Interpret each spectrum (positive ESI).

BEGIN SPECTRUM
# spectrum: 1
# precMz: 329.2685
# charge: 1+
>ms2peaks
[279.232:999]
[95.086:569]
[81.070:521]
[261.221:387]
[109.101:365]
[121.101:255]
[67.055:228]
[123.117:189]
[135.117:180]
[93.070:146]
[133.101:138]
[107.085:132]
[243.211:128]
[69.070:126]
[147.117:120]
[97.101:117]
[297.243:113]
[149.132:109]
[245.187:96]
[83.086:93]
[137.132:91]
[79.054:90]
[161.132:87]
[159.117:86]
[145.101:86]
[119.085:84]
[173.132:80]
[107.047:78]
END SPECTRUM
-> Level 3: related to the [M+H]+ ion of 8-hydroxy-8-(3-octyloxiran-2-yl)octanoic acid, CCCCCCCCC1OC1C(O)CCCCCCC(=O)O, with +CH2 (+14.0157 Da). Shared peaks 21, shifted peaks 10. Ion C19H37O4+, neutral C19H36O4. The scaffold is a hypothesis. Observed at 376 s.
Peaks:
  m/z 279.232 C18H31O2+ (CH6O2 lost)
  m/z 261.221 C18H29O+ (CH8O3 lost)
  m/z 243.211 C18H27+ (CH10O4 lost)
  m/z 173.132 C13H17+
  m/z 161.132 C12H17+
  m/z 159.117 C12H15+
  m/z 149.132 C11H17+
  m/z 147.117 C11H15+
  m/z 145.101 C11H13+
  m/z 137.132 C10H17+
  m/z 123.117 C9H15+
  m/z 119.085 C9H11+
  m/z 109.101 C8H13+
  m/z 107.085 C8H11+
  m/z 97.101 C7H13+
  m/z 95.086 C7H11+
  m/z 93.070 C7H9+
  m/z 83.086 C6H11+
  m/z 81.070 C6H9+
  m/z 79.054 C6H7+

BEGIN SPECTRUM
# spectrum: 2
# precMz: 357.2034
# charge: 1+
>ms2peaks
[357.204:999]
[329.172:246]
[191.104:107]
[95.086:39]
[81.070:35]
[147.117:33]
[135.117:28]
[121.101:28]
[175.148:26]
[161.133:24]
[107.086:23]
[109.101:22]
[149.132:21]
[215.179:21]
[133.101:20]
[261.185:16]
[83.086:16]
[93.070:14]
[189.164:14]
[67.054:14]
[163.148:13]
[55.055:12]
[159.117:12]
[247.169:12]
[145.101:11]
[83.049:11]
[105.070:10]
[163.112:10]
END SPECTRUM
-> Composition C20H30NaO4+; not identified further. Another ion of the same compound would help confirm this. Observed at 381 s.
Peaks:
  m/z 357.204 C20H30NaO4+ (precursor)
  m/z 329.172 C18H26NaO4+ (C2H4 lost)
  m/z 261.185 C17H25O2+ (C3H5NaO2 lost)
  m/z 247.169 C16H23O2+
  m/z 215.179 C16H23+
  m/z 191.104 C10H16NaO2+
  m/z 189.164 C14H21+
  m/z 175.148 C13H19+
  m/z 163.148 C12H19+
  m/z 163.112 C11H15O+
  m/z 161.133 C12H17+
  m/z 159.117 C12H15+
  m/z 149.132 C11H17+
  m/z 147.117 C11H15+
  m/z 145.101 C11H13+
  m/z 109.101 C8H13+
  m/z 107.086 C8H11+
  m/z 105.070 C8H9+
  m/z 95.086 C7H11+
  m/z 93.070 C7H9+
  m/z 83.086 C6H11+
  m/z 83.049 C5H7O+
  m/z 81.070 C6H9+
  m/z 67.054 C5H7+
  m/z 55.055 C4H7+

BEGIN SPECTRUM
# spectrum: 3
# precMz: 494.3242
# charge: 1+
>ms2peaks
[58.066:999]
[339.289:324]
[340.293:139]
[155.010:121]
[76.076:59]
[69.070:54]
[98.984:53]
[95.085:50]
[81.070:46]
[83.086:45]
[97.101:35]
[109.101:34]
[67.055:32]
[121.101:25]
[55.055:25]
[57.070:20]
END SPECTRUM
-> Ion C24H49NO7P+, likely [M+H]+ of C24H48NO7P; structure open. Observed at 387 s.
Possible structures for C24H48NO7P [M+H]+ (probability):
  CCCCCCCCC=CCCCCCCCC(=O)OCC(O)COP(=O)(O)OCCNC (in silico) (0.21)
  not listed (0.79)
Peaks:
  m/z 339.289 C21H39O3+
  m/z 155.010 C3H8O5P+
  m/z 98.984 H4O4P+
  m/z 95.085 C7H11+
  m/z 83.086 C6H11+
  m/z 81.070 C6H9+
  m/z 76.076 C3H10NO+
  m/z 69.070 C5H9+
  m/z 58.066 C3H8N+

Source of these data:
Source given for the study: environmental samples
MS platform: Q Exactive
Method: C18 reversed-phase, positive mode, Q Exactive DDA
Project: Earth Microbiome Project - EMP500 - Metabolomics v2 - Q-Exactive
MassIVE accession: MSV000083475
